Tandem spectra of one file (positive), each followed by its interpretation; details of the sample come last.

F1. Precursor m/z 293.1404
strong (>30%): 115.0406 [C5H7O3+] 119.0871 [C9H11+] 123.0821 145.1027 159.0823 [C11H11O+] 159.1185 [C12H15+] 173.0980 [C12H13O+] 187.1138 [C13H15O+] 205.1241 [C13H17O2+] 215.1090 [C14H15O2+] 219.1033 [C13H15O3+] 233.1187 [C14H17O3+] 234.1169 247.1350 [C15H19O3+] 275.1324 293.1427 [C16H21O5+ (precursor)]
medium (5-30%): 105.0714 [C8H9+] 133.1028 147.0820 [C10H11O+] 161.0977 [C11H13O+] 187.0774 [C12H11O2+] 191.1087 [C12H15O2+] 201.0931 [C13H13O2+] 229.1250 [C15H17O2+] 233.0824 [C13H13O4+] 261.1136 262.1122 275.1677
ID: The ion is C16H21O5+. (p = 1.00). RT = 7.5 min

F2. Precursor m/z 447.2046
strong (>30%): 81.0715 [C6H9+] 83.0507 [C5H7O+] 93.0715 [C7H9+] 95.0507 [C6H7O+] 95.0871 [C7H11+] 99.0456 [C5H7O2+] 105.0714 [C8H9+] 107.0871 [C8H11+] 109.0663 [C7H9O+] 109.1028 [C8H13+] 119.0870 [C9H11+] 121.0663 [C8H9O+] 121.1027 123.0821 133.1026 135.0818 145.1028 147.0821 [C10H11O+] 149.0979 [C10H13O+] 151.0768 [C9H11O2+] 161.0980 [C11H13O+] 163.0772 [C10H11O2+] 167.0722 [C9H11O3+] 173.0977 [C12H13O+] 177.0927 [C11H13O2+] 211.1146 [C15H15O+] 267.1407 [C18H19O2+] 447.2098 [C24H31O8+ (precursor)]
ID: Likely formula C24H30O8 ([M+H]+, ion C24H31O8+). (p = 0.78). RT = 7.5 min

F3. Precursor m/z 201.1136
strong (>30%): 123.0819 151.0769 [C9H11O2+]
medium (5-30%): 79.0558 [C6H7+] 81.0714 [C6H9+] 95.0871 [C7H11+] 105.0714 [C8H9+] 124.0852 133.0662 [C9H9O+] 152.0803 183.1036 [C10H15O3+]
weak (<5%): 67.0557 141.0925 [C8H13O2+] 169.0876 170.0984 171.1058
ID: The ion is C10H17O4+. (p = 1.00). RT = 7.6 min

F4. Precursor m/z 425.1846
strong (>30%): 81.0715 [C6H9+] 83.0507 [C5H7O+] 95.0870 [C7H11+] 107.0871 [C8H11+] 109.0665 [C7H9O+] 119.0871 [C9H11+] 123.0819 135.0820 173.0978 [C12H13O+] 189.0928 [C12H13O2+] 199.1139 [C14H15O+] 201.0935 [C13H13O2+] 215.1095 [C14H15O2+] 227.1099 [C15H15O2+] 241.1249 [C16H17O2+] 245.1192 [C15H17O3+] 259.1355 [C16H19O3+] 269.1200 273.1151 [C16H17O4+] 287.1309 [C17H19O4+] 301.1467 [C18H21O4+] 315.1258 [C18H19O5+] 329.1417 [C19H21O5+] 333.1368 [C18H21O6+] 347.1525 [C19H23O6+] 375.1470 [C20H23O7+] 389.1587 407.1727 [C21H27O8+]
ID: Likely formula C21H28O9 ([M+H]+, ion C21H29O9+). (p = 0.90). RT = 7.6 min

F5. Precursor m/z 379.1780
strong (>30%): 93.0715 [C7H9+] 107.0871 [C8H11+] 109.0664 [C7H9O+] 119.0871 [C9H11+] 157.1031 [C12H13+] 171.1186 [C13H15+] 173.0978 [C12H13O+] 199.1141 [C14H15O+] 213.0941 [C14H13O2+] 213.1300 [C15H17O+] 215.1092 [C14H15O2+] 227.1100 [C15H15O2+] 231.1042 [C14H15O3+] 241.1252 [C16H17O2+] 245.1193 [C15H17O3+] 255.1408 [C17H19O2+] 259.1364 [C16H19O3+] 273.1520 [C17H21O3+] 283.1368 [C18H19O3+] 287.1318 [C17H19O4+] 301.1113 [C17H17O5+] 301.1475 [C18H21O4+] 315.1630 [C19H23O4+] 319.1585 [C18H23O5+] 333.1741 [C19H25O5+] 343.1585 [C20H23O5+] 361.1693 [C20H25O6+] 379.1816 [C20H27O7+ (precursor)]
ID: Likely formula C20H26O7 ([M+H]+, ion C20H27O7+). (p = 0.92). RT = 7.6 min

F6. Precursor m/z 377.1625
strong (>30%): 95.0871 [C7H11+] 109.0665 [C7H9O+] 119.0871 [C9H11+] 157.1031 [C12H13+] 171.1185 [C13H15+] 173.0979 [C12H13O+] 183.1188 [C14H15+] 187.1138 [C13H15O+] 211.1148 [C15H15O+] 213.1299 [C15H17O+] 215.1091 [C14H15O2+] 225.1299 [C16H17O+] 229.1250 [C15H17O2+] 238.2190 239.1102 [C16H15O2+] 243.1409 [C16H19O2+] 253.1261 [C17H17O2+] 257.1196 [C16H17O3+] 271.1358 [C17H19O3+] 299.1307 [C18H19O4+] 299.1670 [C19H23O3+] 313.1466 [C19H21O4+] 317.1419 [C18H21O5+] 331.1573 [C19H23O5+] 345.1375 [C19H21O6+] 359.1517 [C20H23O6+] 359.1893 377.1639 [C20H25O7+ (precursor)]
ID: The ion is C20H25O7+. (p = 0.99). RT = 7.6 min

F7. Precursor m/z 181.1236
strong (>30%): 95.0508 [C6H7O+] 121.1028 123.0820 163.1135 [C11H15O+] 181.1242 [C11H17O2+ (precursor)]
medium (5-30%): 67.0558 [C5H7+] 71.0508 [C4H7O+] 79.0559 [C6H7+] 81.0715 [C6H9+] 83.0508 [C5H7O+] 83.0872 [C6H11+] 91.0559 [C7H7+] 93.0715 [C7H9+] 95.0872 [C7H11+] 97.0664 [C6H9O+] 99.0457 [C5H7O2+] 105.0715 [C8H9+] 107.0508 [C7H7O+] 107.0872 [C8H11+] 119.0872 [C9H11+] 121.0665 [C8H9O+] 122.1061 125.0613 [C7H9O2+] 135.0820 135.1183 [C10H15+] 139.0771 [C8H11O2+] 139.1133 [C9H15O+] 145.1028
ID: The ion is C11H17O2+. (p = 1.00). RT = 7.6 min

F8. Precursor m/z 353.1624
strong (>30%): 73.0664 [C4H9O+] 93.0715 [C7H9+] 107.0872 [C8H11+] 109.0665 [C7H9O+] 119.0871 [C9H11+] 123.0820 135.0821 145.1028 159.0822 [C11H11O+] 159.1186 [C12H15+] 161.0978 [C11H13O+] 173.0981 [C12H13O+] 187.1136 [C13H15O+] 201.0931 [C13H13O2+] 215.1092 [C14H15O2+] 229.1246 [C15H17O2+] 233.1193 [C14H17O3+] 243.1044 [C15H15O3+] 247.1353 [C15H19O3+] 257.1195 [C16H17O3+] 261.1151 [C15H17O4+] 275.1308 [C16H19O4+] 289.1468 [C17H21O4+] 293.1422 [C16H21O5+] 303.1259 [C17H19O5+] 321.1369 [C17H21O6+] 335.1526 [C18H23O6+] 353.1618 [C18H25O7+ (precursor)]
ID: Likely formula C18H24O7 ([M+H]+, ion C18H25O7+). (p = 0.85). RT = 7.6 min

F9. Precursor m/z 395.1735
strong (>30%): 83.0507 [C5H7O+] 95.0506 [C6H7O+] 95.0871 [C7H11+] 109.0665 [C7H9O+] 119.0871 [C9H11+] 123.0820 157.1029 [C12H13+] 173.0977 [C12H13O+] 189.0931 [C12H13O2+] 199.1140 [C14H15O+] 201.0932 [C13H13O2+] 215.1091 [C14H15O2+] 229.1246 [C15H17O2+] 243.1040 [C15H15O3+] 243.1407 [C16H19O2+] 257.1199 [C16H17O3+] 271.1358 [C17H19O3+] 275.1310 [C16H19O4+] 285.1158 [C17H17O4+] 299.1308 [C18H19O4+] 303.1272 [C17H19O5+] 317.1417 [C18H21O5+] 331.1572 [C19H23O5+] 335.1529 [C18H23O6+] 345.1369 [C19H21O6+] 363.1489 [C19H23O7+] 377.1631 [C20H25O7+] 395.1739 [C20H27O8+ (precursor)]
ID: Likely formula C20H26O8 ([M+H]+, ion C20H27O8+). (p = 0.94). RT = 7.6 min

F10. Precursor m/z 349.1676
strong (>30%): 93.0715 [C7H9+] 95.0872 [C7H11+] 107.0872 [C8H11+] 109.0665 [C7H9O+] 119.0872 [C9H11+] 145.1028 157.1027 [C12H13+] 159.1186 [C12H15+] 161.0979 [C11H13O+] 171.1186 [C13H15+] 173.0977 [C12H13O+] 187.1137 [C13H15O+] 201.0934 [C13H13O2+] 201.1298 [C14H17O+] 211.1146 [C15H15O+] 215.1091 [C14H15O2+] 229.1250 [C15H17O2+] 243.1045 [C15H15O3+] 243.1407 [C16H19O2+] 257.1565 [C17H21O2+] 271.1358 [C17H19O3+] 285.1518 [C18H21O3+] 289.1470 [C17H21O4+] 303.1624 [C18H23O4+] 317.1434 [C18H21O5+] 331.1573 [C19H23O5+] 331.1939 349.1691 [C19H25O6+ (precursor)]
ID: The ion is C19H25O6+. (p = 1.00). RT = 7.6 min

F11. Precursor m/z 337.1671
strong (>30%): 73.0664 [C4H9O+] 95.0872 [C7H11+] 107.0871 [C8H11+] 109.0664 [C7H9O+] 119.0870 [C9H11+] 145.1029 171.1186 [C13H15+] 173.0978 [C12H13O+] 189.0929 [C12H13O2+] 199.1140 [C14H15O+] 203.1088 [C13H15O2+] 213.1297 [C15H17O+] 217.0879 [C13H13O3+] 217.1243 [C14H17O2+] 231.1035 [C14H15O3+] 231.1403 [C15H19O2+] 235.1343 [C14H19O3+] 245.1198 [C15H17O3+] 259.0999 [C15H15O4+] 259.1357 [C16H19O3+] 273.1516 [C17H21O3+] 277.1115 [C15H17O5+] 277.1471 [C16H21O4+] 291.1622 [C17H23O4+] 301.1467 [C18H21O4+] 305.1427 [C17H21O5+] 319.1576 [C18H23O5+] 337.1680 [C18H25O6+ (precursor)]
ID: The ion is C18H25O6+. (p = 1.00). RT = 7.7 min

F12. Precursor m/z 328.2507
strong (>30%): 140.1085 [C8H14NO+] 158.1193 [C8H16NO2+] 176.1300 [C8H18NO3+] 328.2527 [C18H34NO4+ (precursor)]
medium (5-30%): 81.0715 95.0871 98.0616 98.0980 99.0820 112.1136 [C7H14N+] 123.0820 135.1183 [C10H15+] 141.0925 159.1228 311.2242
weak (<5%): 67.0558 69.0715 79.0558 84.0460 88.0409 93.0715 97.0663 107.0871 [C8H11+] 116.1086 [C6H14NO+] 142.0960 153.1290 177.1334 310.2410 [C18H32NO3+]
ID: C18H33NO4, [M+H]+: CC(C)CC1NC(=O)CCCCCCCC(C)OC(=O)CC1O or an isomer (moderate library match). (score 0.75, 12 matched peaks). RT = 7.7 min

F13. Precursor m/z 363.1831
strong (>30%): 81.0716 [C6H9+] 95.0871 [C7H11+] 107.0871 [C8H11+] 119.0870 [C9H11+] 123.0819 133.1027 137.0612 [C8H9O2+] 157.1029 [C12H13+] 171.1187 [C13H15+] 173.0978 [C12H13O+] 211.1148 [C15H15O+] 215.1091 [C14H15O2+] 225.1300 [C16H17O+] 229.1248 [C15H17O2+] 243.1039 [C15H15O3+] 243.1407 [C16H19O2+] 257.1199 [C16H17O3+] 257.1562 [C17H21O2+] 271.1356 [C17H19O3+] 285.1152 [C17H17O4+] 285.1513 [C18H21O3+] 299.1671 [C19H23O3+] 303.1261 [C17H19O5+] 303.1625 [C18H23O4+] 317.1781 [C19H25O4+] 327.1622 [C20H23O4+] 345.1732 [C20H25O5+] 363.1849 [C20H27O6+ (precursor)]
ID: Likely formula C20H26O6 ([M+H]+, ion C20H27O6+). (p = 0.90). RT = 7.7 min

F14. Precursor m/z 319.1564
strong (>30%): 91.0558 [C7H7+] 157.1027 [C12H13+] 171.1186 [C13H15+] 199.1140 [C14H15O+] 213.1296 [C15H17O+] 231.1400 [C15H19O2+] 241.1254 [C16H17O2+] 255.1410 [C17H19O2+] 259.1358 [C16H19O3+] 273.1513 [C17H21O3+] 301.1466 [C18H21O4+] 301.1826 319.1579 [C18H23O5+ (precursor)]
medium (5-30%): 81.0715 [C6H9+] 107.0872 [C8H11+] 109.0663 [C7H9O+] 119.0871 [C9H11+] 133.1026 143.0871 [C11H11+] 145.1027 159.1185 [C12H15+] 173.0979 [C12H13O+] 185.0978 [C13H13O+] 185.1342 [C14H17+] 187.1137 [C13H15O+] 213.0939 [C14H13O2+] 217.1236 [C14H17O2+] 227.1093 [C15H15O2+]
ID: The ion is C18H23O5+. (p = 0.99). RT = 7.7 min

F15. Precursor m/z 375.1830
strong (>30%): 69.0715 [C5H9+] 81.0716 [C6H9+] 93.0715 [C7H9+] 95.0508 [C6H7O+] 99.0458 [C5H7O2+] 105.0714 [C8H9+] 107.0871 [C8H11+] 109.0665 [C7H9O+] 119.0871 [C9H11+] 123.0821 133.1026 157.1029 [C12H13+] 171.1183 [C13H15+] 183.1189 [C14H15+] 227.1101 [C15H15O2+] 241.1255 [C16H17O2+] 255.1417 [C17H19O2+] 269.1565 [C18H21O2+] 297.1508 [C19H21O3+] 311.1661 [C20H23O3+] 315.1267 [C18H19O5+] 315.1625 [C19H23O4+] 329.1778 [C20H25O4+] 357.1730 [C21H25O5+] 375.1845 [C21H27O6+ (precursor)]
medium (5-30%): 83.0508 [C5H7O+] 121.1027 145.1028
ID: The ion is C21H27O6+. (p = 1.00). RT = 7.7 min

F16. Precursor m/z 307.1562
strong (>30%): 107.0871 [C8H11+] 109.0664 [C7H9O+] 119.0871 [C9H11+] 145.1027 159.0823 159.1185 [C12H15+] 173.0979 [C12H13O+] 173.1344 187.0774 [C12H11O2+] 187.1138 [C13H15O+] 201.0932 [C13H13O2+] 201.1297 215.1091 [C14H15O2+] 219.1398 [C14H19O2+] 229.1251 [C15H17O2+] 247.0999 [C14H15O4+] 247.1364 [C15H19O3+] 261.1513 [C16H21O3+] 289.1479 [C17H21O4+] 289.1836 307.1586 [C17H23O5+ (precursor)]
medium (5-30%): 95.0872 [C7H11+] 121.1028 133.1028 205.1245 [C13H17O2+] 233.1189 [C14H17O3+] 243.1411 [C16H19O2+] 275.1325
ID: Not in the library, but it fragments like Damsin (C=C1C(=O)OC2C1CCC(C)C1CCC(=O)C12C) offset by +58.0055 = +C2H2O2. Likely C17H22O5, observed as [M+H]+. The scaffold is a hypothesis. RT = 7.7 min

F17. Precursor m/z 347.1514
strong (>30%): 81.0715 [C6H9+] 93.0716 [C7H9+] 95.0872 [C7H11+] 107.0508 [C7H7O+] 107.0872 [C8H11+] 119.0872 [C9H11+] 121.0664 [C8H9O+] 133.1028 149.0614 [C9H9O2+] 153.0566 [C8H9O3+] 156.1040 157.1028 [C12H13+] 167.0723 [C9H11O3+] 171.1184 [C13H15+] 181.0881 [C10H13O3+] 199.1144 [C14H15O+] 227.1094 [C15H15O2+] 241.1252 [C16H17O2+] 247.0986 [C14H15O4+] 279.1253 [C15H19O5+] 283.1729 287.1328 287.1681 301.1473 [C18H21O4+] 301.1837 329.1424 [C19H21O5+] 329.1786 347.1532 [C19H23O6+ (precursor)]
ID: The ion is C19H23O6+. (p = 1.00). RT = 7.8 min

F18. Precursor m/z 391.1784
strong (>30%): 83.0507 [C5H7O+] 93.0715 [C7H9+] 95.0507 [C6H7O+] 95.0870 [C7H11+] 107.0871 [C8H11+] 109.0664 [C7H9O+] 119.0871 [C9H11+] 121.0664 [C8H9O+] 123.0819 149.0251 [C8H5O3+] 157.1026 [C12H13+] 159.1187 [C12H15+] 161.0977 [C11H13O+] 171.1187 [C13H15+] 211.1150 [C15H15O+] 225.1306 [C16H17O+] 243.1406 [C16H19O2+] 253.1266 271.1358 [C17H19O3+] 285.1515 [C18H21O3+] 299.1310 [C18H19O4+] 313.1459 [C19H21O4+] 327.1618 [C20H23O4+] 331.1575 [C19H23O5+] 345.1729 [C20H25O5+] 359.1545 [C20H23O6+] 373.1680 [C21H25O6+] 391.1786 [C21H27O7+ (precursor)]
ID: The ion is C21H27O7+. (p = 1.00). RT = 7.8 min

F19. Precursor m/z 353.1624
strong (>30%): 81.0714 [C6H9+] 95.0871 [C7H11+] 107.0870 [C8H11+] 109.0663 [C7H9O+] 119.0871 [C9H11+] 121.1027 145.1026 159.1184 [C12H15+] 173.0981 [C12H13O+] 187.1137 [C13H15O+] 191.1084 [C12H15O2+] 201.0932 [C13H13O2+] 205.1249 [C13H17O2+] 215.1091 [C14H15O2+] 229.1249 [C15H17O2+] 233.1192 [C14H17O3+] 243.1033 [C15H15O3+] 247.1350 [C15H19O3+] 257.1195 [C16H17O3+] 261.1148 [C15H17O4+] 275.1306 [C16H19O4+] 289.1464 [C17H21O4+] 293.1419 [C16H21O5+] 303.1259 [C17H19O5+] 321.1374 [C17H21O6+] 335.1520 [C18H23O6+] 335.1892 353.1628 [C18H25O7+ (precursor)]
ID: Likely formula C18H24O7 ([M+H]+, ion C18H25O7+). (p = 0.86). RT = 7.8 min

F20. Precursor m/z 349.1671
strong (>30%): 107.0870 [C8H11+] 109.0663 [C7H9O+] 119.0870 [C9H11+] 133.1027 145.1028 157.1027 [C12H13+] 159.1185 [C12H15+] 171.1185 [C13H15+] 173.0977 [C12H13O+] 183.1184 [C14H15+] 187.1137 [C13H15O+] 189.0928 [C12H13O2+] 201.0928 [C13H13O2+] 201.1295 [C14H17O+] 211.1143 [C15H15O+] 215.1092 [C14H15O2+] 229.1245 [C15H17O2+] 243.1402 [C16H19O2+] 257.1200 [C16H17O3+] 257.1562 [C17H21O2+] 271.1356 [C17H19O3+] 285.1515 [C18H21O3+] 289.1464 [C17H21O4+] 303.1623 [C18H23O4+] 317.1424 [C18H21O5+] 331.1570 [C19H23O5+] 331.1937 349.1685 [C19H25O6+ (precursor)]
ID: Likely formula C19H24O6 ([M+H]+, ion C19H25O6+). (p = 0.72). RT = 7.8 min

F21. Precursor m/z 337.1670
strong (>30%): 107.0871 [C8H11+] 109.0664 [C7H9O+] 119.0870 [C9H11+] 121.1028 123.0819 133.1026 157.1026 [C12H13+] 171.1186 [C13H15+] 173.0979 [C12H13O+] 175.1136 [C12H15O+] 185.1343 [C14H17+] 189.0932 [C12H13O2+] 199.1137 [C14H15O+] 203.1088 [C13H15O2+] 213.1295 [C15H17O+] 217.0885 [C13H13O3+] 217.1244 [C14H17O2+] 231.1040 [C14H15O3+] 231.1402 [C15H19O2+] 241.1253 [C16H17O2+] 245.1189 [C15H17O3+] 259.1357 [C16H19O3+] 273.1515 [C17H21O3+] 277.1481 291.1622 [C17H23O4+] 305.1432 [C17H21O5+] 319.1573 [C18H23O5+] 337.1684 [C18H25O6+ (precursor)]
ID: Likely formula C18H24O6 ([M+H]+, ion C18H25O6+). (p = 0.86). RT = 7.9 min

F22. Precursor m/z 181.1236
strong (>30%): 109.0664 [C7H9O+] 121.1027 181.1240 [C11H17O2+ (precursor)]
medium (5-30%): 57.0350 [C3H5O+] 79.0558 [C6H7+] 81.0715 [C6H9+] 83.0507 [C5H7O+] 93.0714 [C7H9+] 95.0507 [C6H7O+] 95.0871 [C7H11+] 97.0664 [C6H9O+] 105.0350 105.0714 [C8H9+] 107.0871 [C8H11+] 111.0820 [C7H11O+] 119.0871 [C9H11+] 121.0663 [C8H9O+] 123.0456 [C7H7O2+] 123.0819 135.0819 135.1182 [C10H15+] 139.0768 [C8H11O2+] 139.1131 [C9H15O+] 145.1027 163.0408 163.1134 [C11H15O+]
weak (<5%): 67.0558 [C5H7+] 125.0612 [C7H9O2+]
ID: The ion is C11H17O2+. (p = 1.00). RT = 7.9 min

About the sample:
Listed for the study as a whole: Synechococcus, environmental samples
Acquired on: Q Exactive
This injection: material: marine DOM; method: Pos mode, MS2
Study: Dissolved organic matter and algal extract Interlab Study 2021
Keywords: Marine water, Phytoplankton
MassIVE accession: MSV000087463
